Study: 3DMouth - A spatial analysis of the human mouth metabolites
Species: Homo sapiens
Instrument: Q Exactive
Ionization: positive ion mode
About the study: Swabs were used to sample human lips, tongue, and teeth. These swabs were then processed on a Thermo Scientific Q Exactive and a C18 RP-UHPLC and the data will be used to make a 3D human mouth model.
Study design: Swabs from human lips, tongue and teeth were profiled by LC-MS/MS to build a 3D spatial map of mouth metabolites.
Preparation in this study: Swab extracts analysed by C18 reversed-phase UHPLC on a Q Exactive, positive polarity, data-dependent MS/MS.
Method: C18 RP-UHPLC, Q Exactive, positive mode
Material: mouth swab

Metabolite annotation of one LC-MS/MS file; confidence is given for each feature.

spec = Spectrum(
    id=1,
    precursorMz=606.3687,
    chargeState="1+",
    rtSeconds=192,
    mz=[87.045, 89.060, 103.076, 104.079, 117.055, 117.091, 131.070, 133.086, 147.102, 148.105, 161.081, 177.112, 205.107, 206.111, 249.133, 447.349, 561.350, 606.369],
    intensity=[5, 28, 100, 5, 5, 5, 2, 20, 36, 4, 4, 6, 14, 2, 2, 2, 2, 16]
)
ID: C26H56NO14+; most likely C26H52O14 as [M+NH4]+. No structure assigned.
Candidates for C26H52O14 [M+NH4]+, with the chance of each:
- COCCOCCOCCOCCOCCOCCOCCOCCOCCOCCOCCOCCC(=O)O, p=30%
- COCCOCCOCCOCCOCCOCCOCCOCCOCCOCCOCCOCC(=O)OC, p=22%
- none of these, p=48%
Peak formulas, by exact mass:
- 606.369: C26H56NO14+ precursor
- 205.107: C9H17O5+
- 177.112: C8H17O4+
- 161.081: C7H13O4+
- 147.102: C7H15O3+
- 117.091: C6H13O2+
- 117.055: C5H9O3+
- 103.076: C5H11O2+
- 89.060: C4H9O2+
- 87.045: C4H7O2+

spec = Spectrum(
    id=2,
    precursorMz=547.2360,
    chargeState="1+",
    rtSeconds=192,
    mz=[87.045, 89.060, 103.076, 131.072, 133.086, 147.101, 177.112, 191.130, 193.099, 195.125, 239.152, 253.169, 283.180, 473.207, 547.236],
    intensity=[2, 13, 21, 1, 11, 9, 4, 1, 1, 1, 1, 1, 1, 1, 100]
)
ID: C23H40NaO13+; most likely C23H40O13 as [M+Na]+. No structure assigned. Another ion of the same compound would help confirm this.
Peak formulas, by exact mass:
- 547.236: C23H40NaO13+ precursor
- 177.112: C8H17O4+
- 147.101: C7H15O3+
- 131.072: C6H11O3+
- 103.076: C5H11O2+
- 89.060: C4H9O2+

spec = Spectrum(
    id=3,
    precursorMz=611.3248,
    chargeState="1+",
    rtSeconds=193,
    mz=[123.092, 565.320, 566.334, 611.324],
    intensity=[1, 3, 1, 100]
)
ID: C26H52NaO14+; most likely C26H52O14 as [M+Na]+. No structure assigned. Likely class: Carboxylic acids and derivatives. Another ion of the same compound would help confirm this.
Peak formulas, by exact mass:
- 611.324: C26H52NaO14+ precursor
- 565.320: C25H50NaO12+ (CH2O2 lost)

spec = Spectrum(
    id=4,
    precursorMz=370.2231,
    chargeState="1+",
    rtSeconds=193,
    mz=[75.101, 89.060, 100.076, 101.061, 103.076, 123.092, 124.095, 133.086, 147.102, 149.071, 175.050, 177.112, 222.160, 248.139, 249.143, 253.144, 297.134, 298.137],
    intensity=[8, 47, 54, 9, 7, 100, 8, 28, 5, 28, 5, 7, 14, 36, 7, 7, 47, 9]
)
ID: C20H28N5O2+; most likely C20H27N5O2 as [M+H]+. No structure assigned.
Peak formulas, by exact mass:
- 297.134: C16H17N4O2+ (C4H11N lost)
- 253.144: C15H17N4+
- 248.139: C13H18N3O2+
- 222.160: C12H20N3O+
- 175.050: C9H7N2O2+
- 149.071: C8H9N2O+
- 123.092: C7H11N2+
- 103.076: C5H11O2+
- 100.076: C5H10NO+

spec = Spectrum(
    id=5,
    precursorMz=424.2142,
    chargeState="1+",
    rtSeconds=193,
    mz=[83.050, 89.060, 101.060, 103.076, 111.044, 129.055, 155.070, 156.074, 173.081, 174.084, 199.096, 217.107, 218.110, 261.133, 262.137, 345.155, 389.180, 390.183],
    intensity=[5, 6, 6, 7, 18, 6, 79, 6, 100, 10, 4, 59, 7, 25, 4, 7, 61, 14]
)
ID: C18H34NO10+; most likely C18H30O10 as [M+NH4]+. No structure assigned. Likely class: Carboxylic acids and derivatives.
Candidates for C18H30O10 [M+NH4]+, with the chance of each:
- O=C(O)CCCCC(=O)OCCOCCOCCOC(=O)CCCCC(=O)O, p=30%
- O=C(CCCCC(=O)OCCOC(=O)CCCCC(=O)OCCO)OCCO, p=5%
- O=C(O)CCCCC(=O)OCCOCCOC(=O)CCCCC(=O)OCCO (in silico), p=3%
- none of these, p=62%
Peak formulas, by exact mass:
- 389.180: C18H29O9+ (H2O + NH3 lost)
- 345.155: C16H25O8+ (C2H9NO2 lost)
- 261.133: C12H21O6+
- 217.107: C10H17O5+
- 199.096: C10H15O4+
- 173.081: C8H13O4+
- 129.055: C6H9O3+
- 111.044: C6H7O2+
- 103.076: C5H11O2+
- 101.060: C5H9O2+
- 89.060: C4H9O2+
- 83.050: C5H7O+

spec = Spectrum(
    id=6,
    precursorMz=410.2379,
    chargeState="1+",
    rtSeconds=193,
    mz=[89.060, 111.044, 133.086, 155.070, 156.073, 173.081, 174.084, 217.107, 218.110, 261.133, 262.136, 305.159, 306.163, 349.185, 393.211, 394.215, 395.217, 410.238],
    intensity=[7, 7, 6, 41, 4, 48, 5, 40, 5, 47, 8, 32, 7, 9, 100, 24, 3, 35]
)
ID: C18H36NO9+; most likely C18H32O9 as [M+NH4]+. No structure assigned.
Candidates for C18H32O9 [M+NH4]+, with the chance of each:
- O=C1CCCCC(=O)OCCOCCOCCOCCOCCOCCO1 (in silico), p=12%
- none of these, p=88%
Peak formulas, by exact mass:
- 410.238: C18H36NO9+ precursor
- 393.211: C18H33O9+ (NH3 lost)
- 349.185: C16H29O8+ (C2H7NO lost)
- 305.159: C14H25O7+
- 261.133: C12H21O6+
- 217.107: C10H17O5+
- 173.081: C8H13O4+
- 111.044: C6H7O2+
- 89.060: C4H9O2+

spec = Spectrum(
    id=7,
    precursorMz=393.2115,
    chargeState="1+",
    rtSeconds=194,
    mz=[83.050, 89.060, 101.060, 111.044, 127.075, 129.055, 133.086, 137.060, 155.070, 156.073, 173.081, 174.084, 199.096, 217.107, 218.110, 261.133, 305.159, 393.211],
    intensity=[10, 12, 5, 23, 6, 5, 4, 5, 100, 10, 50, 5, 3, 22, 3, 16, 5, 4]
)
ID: C18H33O9+; most likely C18H32O9 as [M+H]+. No structure assigned.
Peak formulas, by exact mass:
- 393.211: C18H33O9+ precursor
- 305.159: C14H25O7+ (C4H8O2 lost)
- 261.133: C12H21O6+
- 217.107: C10H17O5+
- 173.081: C8H13O4+
- 137.060: C8H9O2+
- 129.055: C6H9O3+
- 127.075: C7H11O2+
- 111.044: C6H7O2+
- 101.060: C5H9O2+
- 89.060: C4H9O2+
- 83.050: C5H7O+

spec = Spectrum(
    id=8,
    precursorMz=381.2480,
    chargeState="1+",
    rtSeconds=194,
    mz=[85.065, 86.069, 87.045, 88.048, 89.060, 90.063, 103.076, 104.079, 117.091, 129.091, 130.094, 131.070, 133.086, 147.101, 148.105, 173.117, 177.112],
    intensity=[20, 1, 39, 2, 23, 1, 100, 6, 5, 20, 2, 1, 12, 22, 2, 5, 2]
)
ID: C18H37O8+; most likely C18H36O8 as [M+H]+. No structure assigned.
Candidates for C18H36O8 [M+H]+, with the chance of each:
- C=CCOCCOCCOCCOCCOCCOCCOCCOC, p=43%
- C=C(C)OCCOCCOCCOCCOCCOCCOCCOC (in silico), p=3%
- none of these, p=54%
Peak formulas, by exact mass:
- 173.117: C9H17O3+
- 147.101: C7H15O3+
- 129.091: C7H13O2+
- 117.091: C6H13O2+
- 103.076: C5H11O2+
- 89.060: C4H9O2+
- 87.045: C4H7O2+
- 85.065: C5H9O+

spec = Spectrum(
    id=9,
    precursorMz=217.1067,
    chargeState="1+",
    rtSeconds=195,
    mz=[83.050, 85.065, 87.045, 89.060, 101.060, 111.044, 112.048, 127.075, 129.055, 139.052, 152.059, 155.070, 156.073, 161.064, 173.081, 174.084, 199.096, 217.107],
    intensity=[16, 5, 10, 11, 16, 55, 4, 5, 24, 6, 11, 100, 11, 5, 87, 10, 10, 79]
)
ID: Ion formula C10H17O5+; adduct and structure open. Possibly formed in the source.
Peak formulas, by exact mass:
- 217.107: C10H17O5+ precursor
- 199.096: C10H15O4+ (H2O lost)
- 173.081: C8H13O4+ (C2H4O lost)
- 129.055: C6H9O3+ (C4H8O2 lost)
- 127.075: C7H11O2+ (C3H6O3 lost)
- 111.044: C6H7O2+
- 101.060: C5H9O2+
- 89.060: C4H9O2+
- 87.045: C4H7O2+
- 85.065: C5H9O+
- 83.050: C5H7O+

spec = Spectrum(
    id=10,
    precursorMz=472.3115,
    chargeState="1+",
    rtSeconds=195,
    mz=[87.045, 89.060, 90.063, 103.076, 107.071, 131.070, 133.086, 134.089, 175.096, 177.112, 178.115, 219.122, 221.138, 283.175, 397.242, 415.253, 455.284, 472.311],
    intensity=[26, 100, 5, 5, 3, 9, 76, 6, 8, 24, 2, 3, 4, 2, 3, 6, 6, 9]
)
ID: C21H46NO10+; most likely C21H42O10 as [M+NH4]+. No structure assigned. Likely class: Organooxygen compounds.
Candidates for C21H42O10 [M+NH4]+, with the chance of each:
- C=C(C)OCCOCCOCCOCCOCCOCCOCCOCCOCCO (in silico), p=8%
- CC1(C)OCCOCCOCCOCCOCCOCCOCCOCCOCCO1 (in silico), p=4%
- none of these, p=88%
Peak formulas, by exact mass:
- 472.311: C21H46NO10+ precursor
- 455.284: C21H43O10+ (NH3 lost)
- 415.253: C18H39O10+ (C3H7N lost)
- 221.138: C10H21O5+
- 177.112: C8H17O4+
- 175.096: C8H15O4+
- 131.070: C6H11O3+
- 103.076: C5H11O2+
- 89.060: C4H9O2+
- 87.045: C4H7O2+

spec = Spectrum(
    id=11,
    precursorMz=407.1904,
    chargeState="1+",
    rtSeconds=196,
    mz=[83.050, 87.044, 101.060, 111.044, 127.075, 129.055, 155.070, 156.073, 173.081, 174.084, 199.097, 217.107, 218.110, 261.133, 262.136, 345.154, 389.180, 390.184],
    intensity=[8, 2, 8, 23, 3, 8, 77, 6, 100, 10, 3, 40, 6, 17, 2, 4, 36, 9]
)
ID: C18H31O10+; most likely C18H30O10 as [M+H]+. No structure assigned. Likely class: Carboxylic acids and derivatives.
Peak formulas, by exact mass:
- 389.180: C18H29O9+ (H2O lost)
- 261.133: C12H21O6+
- 217.107: C10H17O5+
- 173.081: C8H13O4+
- 129.055: C6H9O3+
- 111.044: C6H7O2+
- 101.060: C5H9O2+
- 83.050: C5H7O+

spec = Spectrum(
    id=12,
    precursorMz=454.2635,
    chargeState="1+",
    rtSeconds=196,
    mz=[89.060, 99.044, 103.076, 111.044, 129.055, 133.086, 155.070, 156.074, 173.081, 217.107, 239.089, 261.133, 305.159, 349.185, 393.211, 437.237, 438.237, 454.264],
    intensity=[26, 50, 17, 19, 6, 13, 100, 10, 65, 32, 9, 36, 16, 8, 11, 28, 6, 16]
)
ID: C20H40NO10+; most likely C20H36O10 as [M+NH4]+. No structure assigned. Likely class: Carboxylic acids and derivatives.
Candidates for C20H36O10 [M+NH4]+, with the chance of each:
- O=C1CCCCC(=O)OCCOCCOCCOCCOCCOCCOCCO1 (in silico), p=15%
- none of these, p=85%
Peak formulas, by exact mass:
- 454.264: C20H40NO10+ precursor
- 438.237: C19H36NO10+ (CH4 lost)
- 437.237: C20H37O10+ (NH3 lost)
- 393.211: C18H33O9+ (C2H7NO lost)
- 349.185: C16H29O8+
- 305.159: C14H25O7+
- 261.133: C12H21O6+
- 217.107: C10H17O5+
- 173.081: C8H13O4+
- 129.055: C6H9O3+
- 111.044: C6H7O2+
- 103.076: C5H11O2+
- 99.044: C5H7O2+
- 89.060: C4H9O2+

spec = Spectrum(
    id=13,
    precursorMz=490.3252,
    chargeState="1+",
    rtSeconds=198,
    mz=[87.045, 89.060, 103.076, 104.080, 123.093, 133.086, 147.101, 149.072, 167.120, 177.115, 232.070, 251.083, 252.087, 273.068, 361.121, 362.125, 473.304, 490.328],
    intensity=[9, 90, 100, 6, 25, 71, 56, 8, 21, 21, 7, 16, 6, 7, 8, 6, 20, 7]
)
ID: Ion formula C21H48NO11+; adduct and structure open.
Peak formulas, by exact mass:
- 490.328: C21H48NO11+ precursor
- 177.115: C11H15NO+•
- 147.101: C7H15O3+
- 103.076: C5H11O2+
- 89.060: C4H9O2+
- 87.045: C4H7O2+

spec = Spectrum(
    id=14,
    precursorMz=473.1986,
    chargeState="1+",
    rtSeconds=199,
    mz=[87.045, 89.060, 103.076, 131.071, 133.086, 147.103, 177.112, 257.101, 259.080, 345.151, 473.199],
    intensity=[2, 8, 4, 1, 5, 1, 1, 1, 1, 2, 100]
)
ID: C20H34NaO11+; most likely C20H34O11 as [M+Na]+. No structure assigned. Another ion of the same compound would help confirm this.
Peak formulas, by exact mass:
- 473.199: C20H34NaO11+ precursor
- 345.151: C14H26NaO8+
- 259.080: C9H16NaO7+
- 177.112: C8H17O4+
- 131.071: C6H11O3+
- 103.076: C5H11O2+
- 89.060: C4H9O2+
- 87.045: C4H7O2+

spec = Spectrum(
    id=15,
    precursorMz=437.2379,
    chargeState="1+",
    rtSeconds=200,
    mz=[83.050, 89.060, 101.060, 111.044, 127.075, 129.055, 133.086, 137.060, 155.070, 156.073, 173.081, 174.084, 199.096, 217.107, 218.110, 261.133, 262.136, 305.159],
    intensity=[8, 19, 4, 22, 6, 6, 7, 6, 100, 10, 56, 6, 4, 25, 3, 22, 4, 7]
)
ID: C20H37O10+; most likely C20H36O10 as [M+H]+. No structure assigned.
Candidates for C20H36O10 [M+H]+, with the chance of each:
- O=C1CCCCC(=O)OCCOCCOCCOCCOCCOCCOCCO1 (in silico), p=14%
- none of these, p=86%
Peak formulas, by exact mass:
- 305.159: C14H25O7+
- 261.133: C12H21O6+
- 217.107: C10H17O5+
- 173.081: C8H13O4+
- 137.060: C8H9O2+
- 129.055: C6H9O3+
- 127.075: C7H11O2+
- 111.044: C6H7O2+
- 101.060: C5H9O2+
- 89.060: C4H9O2+
- 83.050: C5H7O+

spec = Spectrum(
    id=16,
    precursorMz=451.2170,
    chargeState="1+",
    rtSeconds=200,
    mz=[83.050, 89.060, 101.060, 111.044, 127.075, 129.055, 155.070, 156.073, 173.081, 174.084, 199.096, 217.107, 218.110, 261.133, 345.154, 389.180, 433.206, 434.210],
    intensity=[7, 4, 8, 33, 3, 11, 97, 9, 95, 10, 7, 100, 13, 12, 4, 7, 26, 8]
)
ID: C20H35O11+; most likely C20H34O11 as [M+H]+. No structure assigned.
Candidates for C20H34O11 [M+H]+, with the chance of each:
- O=C(O)CCCCC(=O)OCCOCCOC(=O)CCCCC(=O)OCCOCCO (in silico), p=8%
- O=C(CCCCC(=O)OCCOCCOC(=O)CCCCC(=O)OCCO)OCCO (in silico), p=6%
- none of these, p=86%
Peak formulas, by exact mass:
- 433.206: C20H33O10+ (H2O lost)
- 389.180: C18H29O9+ (C2H6O2 lost)
- 261.133: C12H21O6+
- 217.107: C10H17O5+
- 199.096: C10H15O4+
- 173.081: C8H13O4+
- 129.055: C6H9O3+
- 111.044: C6H7O2+
- 101.060: C5H9O2+
- 89.060: C4H9O2+
- 83.050: C5H7O+

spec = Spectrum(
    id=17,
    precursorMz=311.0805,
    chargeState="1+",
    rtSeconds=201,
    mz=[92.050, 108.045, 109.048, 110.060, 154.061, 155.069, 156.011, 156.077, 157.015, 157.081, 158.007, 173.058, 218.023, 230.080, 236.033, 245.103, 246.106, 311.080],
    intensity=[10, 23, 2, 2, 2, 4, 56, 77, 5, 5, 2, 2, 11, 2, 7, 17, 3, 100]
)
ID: [M+H]+ of Sulfadimethoxine (C12H14N4O4S); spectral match. COc1cc(NS(=O)(=O)c2ccc(N)cc2)nc(OC)n1 Could also be Sulfadoxine (COc1ncnc(NS(=O)(=O)c2ccc(N)cc2)c1OC).
Peak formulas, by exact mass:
- 311.080: C12H15N4O4S+ precursor
- 245.103: C12H13N4O2+ (H2O2S lost)
- 218.023: C6H8N3O4S+ (C6H7N lost)
- 156.077: C6H10N3O2+
- 156.011: C6H6NO2S+
- 154.061: C6H8N3O2+
- 110.060: C6H8NO+
- 108.045: C6H6NO+
- 92.050: C6H6N+

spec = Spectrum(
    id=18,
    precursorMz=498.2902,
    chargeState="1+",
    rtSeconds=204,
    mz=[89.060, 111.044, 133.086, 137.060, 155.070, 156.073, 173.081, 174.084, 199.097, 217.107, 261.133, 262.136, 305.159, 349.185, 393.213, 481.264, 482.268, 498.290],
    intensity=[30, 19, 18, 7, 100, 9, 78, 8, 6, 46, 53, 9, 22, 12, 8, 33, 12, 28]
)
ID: C22H44NO11+; most likely C22H40O11 as [M+NH4]+. No structure assigned. Likely class: Carboxylic acids and derivatives.
Peak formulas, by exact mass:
- 498.290: C22H44NO11+ precursor
- 481.264: C22H41O11+ (NH3 lost)
- 393.213: C18H33O9+
- 349.185: C16H29O8+
- 305.159: C14H25O7+
- 261.133: C12H21O6+
- 217.107: C10H17O5+
- 199.097: C10H15O4+
- 173.081: C8H13O4+
- 137.060: C8H9O2+
- 111.044: C6H7O2+
- 89.060: C4H9O2+

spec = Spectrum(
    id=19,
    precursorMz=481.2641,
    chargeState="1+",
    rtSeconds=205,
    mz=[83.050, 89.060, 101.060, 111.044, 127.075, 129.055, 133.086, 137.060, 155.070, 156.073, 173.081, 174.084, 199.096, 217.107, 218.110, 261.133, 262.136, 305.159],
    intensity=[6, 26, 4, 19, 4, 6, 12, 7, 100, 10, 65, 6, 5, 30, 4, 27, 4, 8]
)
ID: C22H41O11+; most likely C22H40O11 as [M+H]+. No structure assigned.
Candidates, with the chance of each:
- O=C1CCCCC(=O)OCCOCCOCCOCCOCCOCCOCCOCCO1 as [M+H]+ (in silico), p=9%
- O=C(CCCCC(=O)OCCOCCOCCOCCO)OCCOCCOCCOCCO as [M+H-H2O]+, p=4%
- none of these, p=87%
Peak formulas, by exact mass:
- 305.159: C14H25O7+
- 261.133: C12H21O6+
- 217.107: C10H17O5+
- 199.096: C10H15O4+
- 173.081: C8H13O4+
- 137.060: C8H9O2+
- 129.055: C6H9O3+
- 127.075: C7H11O2+
- 111.044: C6H7O2+
- 101.060: C5H9O2+
- 89.060: C4H9O2+
- 83.050: C5H7O+

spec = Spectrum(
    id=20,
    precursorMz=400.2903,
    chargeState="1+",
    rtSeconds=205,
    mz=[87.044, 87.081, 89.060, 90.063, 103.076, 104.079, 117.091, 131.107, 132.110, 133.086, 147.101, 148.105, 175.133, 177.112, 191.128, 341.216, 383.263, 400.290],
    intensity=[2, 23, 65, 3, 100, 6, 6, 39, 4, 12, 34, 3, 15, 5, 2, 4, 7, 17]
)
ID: C18H42NO8+; most likely C18H38O8 as [M+NH4]+. No structure assigned.
Candidates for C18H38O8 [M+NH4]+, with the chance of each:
- CCCOCCOCCOCCOCCOCCOCCOCCOC, p=30%
- COCCOCCOCCOCCOCCOCCOCCOC(C)C, p=9%
- none of these, p=61%
Peak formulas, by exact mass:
- 400.290: C18H42NO8+ precursor
- 383.263: C18H39O8+ (NH3 lost)
- 177.112: C8H17O4+
- 175.133: C9H19O3+
- 147.101: C7H15O3+
- 131.107: C7H15O2+
- 117.091: C6H13O2+
- 103.076: C5H11O2+
- 89.060: C4H9O2+
- 87.081: C5H11O+
